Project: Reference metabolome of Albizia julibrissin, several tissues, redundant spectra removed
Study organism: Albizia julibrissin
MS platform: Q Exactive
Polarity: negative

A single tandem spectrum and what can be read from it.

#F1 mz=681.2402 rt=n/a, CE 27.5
59.013 110
71.013 197
73.028 126
85.028 49
99.008 211
101.023 59
131.034 57
137.024 103
151.003 297
166.026 891
167.032 63
177.018 60
181.050 999
182.053 56
191.034 62
205.050 51
206.058 69
221.082 68
387.103 191
387.154 123
399.144 489
400.148 51
402.132 131
417.155 981
418.160 142
651.230 144 C34H29F2N8O4- (loss of CH2O)
663.227 138 C35H29F2N8O4- (loss of H2O)
681.235 410 precursor
What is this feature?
Formula C35H32F2N8O5 ([M-H]-), rings plus double bonds: 23. No structure assigned.
